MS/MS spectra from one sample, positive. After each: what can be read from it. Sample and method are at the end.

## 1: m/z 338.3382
Main peaks (>25%): 284.2946 [C18H38NO+ loss of C4H6], 338.3411 [precursor] | Other peaks (<25%): 69.0704 [C5H9+], 71.0857 [C5H11+], 81.0701 [C6H9+], 83.0855 [C6H11+], 85.1018 [C6H13+], 86.0602 [C4H8NO+], 88.0756 [C4H10NO+], 93.0703 [C7H9+], 95.0853 [C7H11+], 97.0646 [C6H9O+], 97.1011 [C7H13+], 100.0752 [C5H10NO+], 102.0916 [C5H12NO+], 107.0844 [C8H11+], 109.1007 [C8H13+], 111.0809 [C7H11O+], 111.1164 [C8H15+], 114.0914 [C6H12NO+], 116.1072 [C6H14NO+], 121.1011 [C9H13+], 125.0957, 128.1071, 135.1165 [C10H15+], 139.1115, 144.1380, 226.2161, 285.2982, 303.3049 [C22H39+ loss of H2O + NH3], 321.3148 [C22H41O+ loss of NH3], 322.3169
Result: The ion is C22H44NO+. Estimated probability 1.00. Retention time: 18.1 min.

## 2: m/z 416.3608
Main peaks (>25%): 416.3648 [precursor] | Other peaks (<25%): 69.0702 [C5H9+], 86.0963 [C5H12N+], 88.0755 [C4H10NO+], 122.0733 [C5H13ClN+], 312.3252 [C20H42NO+ loss of C5H9Cl]
Result: Ion C25H51ClNO+, likely [M+H]+ of C25H50ClNO; structure open. Estimated probability 0.96. Retention time: 19.2 min.
Candidates for C25H50ClNO [M+H]+, with the chance of each: CCCCCCCCCCCCCCCCCCCC(=O)NCCCCCCl (in silico): 0.21; none of these: 0.79

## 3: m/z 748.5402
Main peaks (>25%): 607.5300 [C38H71O5+ loss of C2H8NO4P], 748.5486 [precursor] | Other peaks (<25%): 69.0700 [C5H9+], 81.0700 [C6H9+], 83.0854 [C6H11+], 95.0853 [C7H11+], 97.1008 [C7H13+], 109.1009 [C8H13+], 111.1172 [C8H15+], 121.1010 [C9H13+], 123.1161 [C9H15+], 135.1163 [C10H15+], 149.1318 [C11H17+], 261.2581 [C19H33+], 279.2688 [C19H35O+], 313.2739 [C19H37O3+], 322.3090 [C21H40NO+], 329.2686 [C19H37O4+], 353.3039 [C22H41O3+], 608.5311
Result: Ion C40H79NO9P+, likely [M+H]+ of C40H78NO9P; structure open. Likely class: Glycerophospholipids. Estimated probability 0.93. Retention time: 18.7 min.

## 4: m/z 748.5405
Main peaks (>25%): 607.5294 [C38H71O5+ loss of C2H8NO4P], 748.5467 [precursor] | Other peaks (<25%): 71.0863 [C5H11+], 81.0700 [C6H9+], 83.0856 [C6H11+], 95.0857 [C7H11+], 97.1008 [C7H13+], 107.0852 [C8H11+], 109.1009 [C8H13+], 111.1168 [C8H15+], 121.1004 [C9H13+], 123.1173 [C9H15+], 135.1165 [C10H15+], 149.1326 [C11H17+], 155.0099 [C3H8O5P+], 239.2355 [C16H31O+], 279.2678 [C19H35O+], 313.2742 [C19H37O3+], 322.3101 [C21H40NO+], 329.2670 [C19H37O4+], 353.3057 [C22H41O3+], 354.3072, 608.5334
Result: Ion C40H79NO9P+, likely [M+H]+ of C40H78NO9P; structure open. Estimated probability 0.93. Retention time: 18.4 min.

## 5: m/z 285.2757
Main peaks (>25%): 285.2789 [precursor] | Other peaks (<25%): 71.0853 [C5H11+], 81.0693 [C6H9+], 83.0859 [C6H11+], 85.1016 [C6H13+], 89.0596, 95.0858 [C7H11+ loss of C11H26O2], 103.0749 [C5H11O2+ loss of C13H26], 117.0908 [C6H13O2+ loss of C12H24], 173.1527 [C10H21O2+ loss of C8H16]
Result: The ion is C18H37O2+. Estimated probability 1.00. Retention time: 17.2 min.

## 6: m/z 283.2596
Main peaks (>25%): 69.0700 [C5H9+], 79.0546 [C6H7+], 81.0700 [C6H9+], 83.0854 [C6H11+], 85.1010 [C6H13+ loss of C12H22O2], 88.0757, 93.0701 [C7H9+ loss of C11H26O2], 95.0856 [C7H11+ loss of C11H24O2], 97.0646 [C6H9O+ loss of C12H26O], 97.1010 [C7H13+ loss of C11H22O2], 107.0856 [C8H11+ loss of C10H24O2], 109.1008 [C8H13+ loss of C10H22O2], 111.0802 [C7H11O+ loss of C11H24O], 111.1167 [C8H15+ loss of C10H20O2], 121.1007 [C9H13+ loss of C9H22O2], 125.0965 [C8H13O+ loss of C10H22O], 135.1165 [C10H15+ loss of C8H20O2], 139.1113 [C9H15O+ loss of C9H20O], 149.1319 [C11H17+ loss of C7H18O2], 153.1267 [C10H17O+ loss of C8H18O], 163.1477, 167.1428 [C11H19O+ loss of C7H16O], 191.1787, 247.2412 [C18H31+ loss of 2 H2O], 265.2524 [C18H33O+ loss of H2O] | Other peaks (<25%): 71.0852 [C5H11+], 102.0913, 115.0752 [C6H11O2+ loss of C12H24], 123.1160 [C9H15+ loss of C9H20O2], 171.1371 [C10H19O2+ loss of C8H16], 177.1626, 181.1577 [C12H21O+ loss of C6H14O], 195.1728, 209.1889 [C14H25O+ loss of C4H10O], 248.2435, 266.2555
Result: The ion is C18H35O2+. Estimated probability 1.00. Retention time: 16.0 min.

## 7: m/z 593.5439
Main peaks (>25%): 279.2676 [C19H35O+], 297.2784 [C19H37O2+] | Other peaks (<25%): 69.0701 [C5H9+], 71.0863 [C5H11+], 81.0701 [C6H9+], 83.0859 [C6H11+], 85.1010 [C6H13+], 95.0855 [C7H11+], 97.0643 [C6H9O+], 97.1012 [C7H13+], 107.0852 [C8H11+], 109.1009 [C8H13+], 111.0803 [C7H11O+], 111.1163 [C8H15+], 121.1011 [C9H13+], 123.1163 [C9H15+], 125.0962 [C8H13O+], 135.1162 [C10H15+], 139.1111 [C9H15O+], 143.1065 [C8H15O2+], 149.1322 [C11H17+], 153.1266 [C10H17O+], 157.1218 [C9H17O2+], 163.1474 [C12H19+], 167.1424 [C11H19O+], 171.1372 [C10H19O2+], 177.1626 [C13H21+], 181.1585 [C12H21O+], 185.1526 [C11H21O2+], 195.1746 [C13H23O+], 199.1681 [C12H23O2+], 213.1849 [C13H25O2+], 261.2569 [C19H33+], 280.2723, 298.2817, 557.5276 [C38H69O2+ loss of 2 H2O]
Result: The ion is C38H73O4+. Estimated probability 0.98. Retention time: 16.9 min.

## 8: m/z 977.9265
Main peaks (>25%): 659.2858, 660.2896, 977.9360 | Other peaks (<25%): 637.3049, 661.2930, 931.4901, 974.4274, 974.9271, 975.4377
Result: No annotation. Retention time: 15.8 min.

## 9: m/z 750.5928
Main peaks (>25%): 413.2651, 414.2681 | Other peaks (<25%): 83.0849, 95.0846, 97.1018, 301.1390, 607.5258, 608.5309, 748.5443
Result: Unassigned. Retention time: 17.9 min.

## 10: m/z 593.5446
Main peaks (>25%): 279.2679 [C19H35O+], 297.2784 [C19H37O2+] | Other peaks (<25%): 81.0701 [C6H9+], 83.0856 [C6H11+], 85.1014 [C6H13+], 93.0697 [C7H9+], 95.0858 [C7H11+], 97.0646 [C6H9O+], 97.1012 [C7H13+], 107.0852 [C8H11+], 109.1012 [C8H13+], 111.0801 [C7H11O+], 111.1166 [C8H15+], 121.1011 [C9H13+], 123.1163 [C9H15+], 125.0958 [C8H13O+], 135.1166 [C10H15+], 139.1113 [C9H15O+], 149.1324 [C11H17+], 153.1270 [C10H17O+], 157.1216 [C9H17O2+], 163.1479 [C12H19+], 167.1425 [C11H19O+], 171.1378 [C10H19O2+], 177.1632 [C13H21+], 181.1585 [C12H21O+], 185.1535 [C11H21O2+], 191.1785 [C14H23+], 195.1738 [C13H23O+], 199.1696 [C12H23O2+], 213.1842 [C13H25O2+], 227.2007 [C14H27O2+], 261.2582 [C19H33+], 280.2716, 298.2821, 575.5400 [C38H71O3+ loss of H2O]
Result: The ion is C38H73O4+. Estimated probability 0.98. Retention time: 17.0 min.

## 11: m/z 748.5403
Main peaks (>25%): 607.5274 [C38H71O5+ loss of C2H8NO4P], 748.5462 [precursor] | Other peaks (<25%): 69.0702 [C5H9+], 81.0701 [C6H9+], 83.0854 [C6H11+], 95.0856 [C7H11+], 97.1011 [C7H13+], 109.1008 [C8H13+], 111.1174 [C8H15+], 121.0999, 123.1154, 135.1163 [C10H15+], 149.1320 [C11H17+], 155.0109 [C3H8O5P+], 239.2356 [C16H31O+], 261.2580 [C19H33+], 279.2674 [C19H35O+], 313.2726 [C19H37O3+], 322.3100 [C21H40NO+], 329.2685 [C19H37O4+], 353.3052 [C22H41O3+], 608.5326
Result: Ion C40H79NO9P+, likely [M+H]+ of C40H78NO9P; structure open. Estimated probability 0.93. Retention time: 18.4 min.

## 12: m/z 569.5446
Main peaks (>25%): 267.2676 [C18H35O+], 285.2784 [C18H37O2+] | Other peaks (<25%): 71.0855 [C5H11+], 81.0698 [C6H9+], 83.0854 [C6H11+], 85.1014 [C6H13+], 89.0596, 95.0856 [C7H11+], 97.1010 [C7H13+], 103.0752, 109.1007 [C8H13+], 111.1166 [C8H15+], 123.1161 [C9H15+], 137.1320 [C10H17+], 151.1475, 249.2575 [C18H33+], 268.2705, 286.2821, 303.2877 [C18H39O3+]
Result: The ion is C36H73O4+. Estimated probability 1.00. Retention time: 17.3 min.

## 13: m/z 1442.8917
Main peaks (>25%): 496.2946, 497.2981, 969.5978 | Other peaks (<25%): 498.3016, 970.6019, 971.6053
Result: Unassigned. Retention time: 16.3 min.

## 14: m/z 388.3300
Main peaks (>25%): 388.3337 [precursor] | Other peaks (<25%): 69.0702 [C5H9+], 71.0851 [C5H11+], 85.1008 [C6H13+], 86.0960 [C5H12N+], 88.0763 [C4H10NO+], 102.0912 [C5H12NO+], 192.1149 [C9H19ClNO+ loss of C14H28], 206.1276, 284.2946 [C18H38NO+ loss of C5H9Cl], 285.2982
Result: The ion is C23H47ClNO+. Likely class: Fatty Acyls. Estimated probability 0.98. Retention time: 18.1 min.

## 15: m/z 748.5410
Main peaks (>25%): 607.5318 [C38H71O5+ loss of C2H8NO4P], 748.5482 [precursor] | Other peaks (<25%): 81.0703 [C6H9+], 83.0855 [C6H11+], 95.0856 [C7H11+], 97.1014 [C7H13+], 109.1012 [C8H13+], 111.1158 [C8H15+], 121.1014 [C9H13+], 123.1164 [C9H15+], 155.0101 [C3H8O5P+], 279.2676 [C19H35O+], 329.2682 [C19H37O4+], 353.3069 [C25H39N+•], 608.5327
Result: Ion C40H79NO9P+, likely [M+H]+ of C40H78NO9P; structure open. Likely class: Glycerophospholipids. Estimated probability 0.91. Retention time: 18.7 min.

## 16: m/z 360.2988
Main peaks (>25%): 360.3020 [precursor] | Other peaks (<25%): 69.0696 [C5H9+], 71.0847 [C5H11+], 83.0851 [C6H11+], 85.1014 [C6H13+], 86.0963 [C5H12N+], 88.0755 [C4H10NO+], 95.0853 [C7H11+], 102.0912 [C5H12NO+], 116.1073 [C6H14NO+], 122.0721 [C5H13ClN+], 192.1156 [C9H19ClNO+ loss of C12H24], 256.2630 [C16H34NO+ loss of C5H9Cl], 257.2671
Result: Ion C21H43ClNO+, likely [M+H]+ of C21H42ClNO; structure open. Estimated probability 0.97. Retention time: 16.8 min.
Candidates for C21H42ClNO [M+H]+, with the chance of each: CCCCCCCCCCCCCCCC(=O)NCCCCCCl (in silico): 0.22; none of these: 0.78

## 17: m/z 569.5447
Main peaks (>25%): 267.2677 [C18H35O+], 285.2784 [C18H37O2+] | Other peaks (<25%): 71.0858 [C5H11+], 81.0700 [C6H9+], 83.0854 [C6H11+], 85.1013 [C6H13+], 89.0593, 95.0851 [C7H11+], 97.1011 [C7H13+], 103.0748, 109.1014 [C8H13+], 111.1161 [C8H15+], 113.1312, 123.1168 [C9H15+], 137.1321 [C10H17+], 151.1475, 167.1783, 249.2565 [C18H33+], 268.2712, 286.2818, 303.2888 [C18H39O3+]
Result: The ion is C36H73O4+. Estimated probability 1.00. Retention time: 17.3 min.

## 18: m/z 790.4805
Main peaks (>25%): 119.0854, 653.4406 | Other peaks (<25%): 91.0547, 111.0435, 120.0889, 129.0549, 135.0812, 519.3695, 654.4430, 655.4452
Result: Not annotated. Retention time: 19.4 min.

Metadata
Sample origin: Burkholderia
Mass spectrometer: impact
This injection: extract: ethyl acetate; medium: LB; time: 48 h
Title: Burkholderia trimethoprim LB
Repository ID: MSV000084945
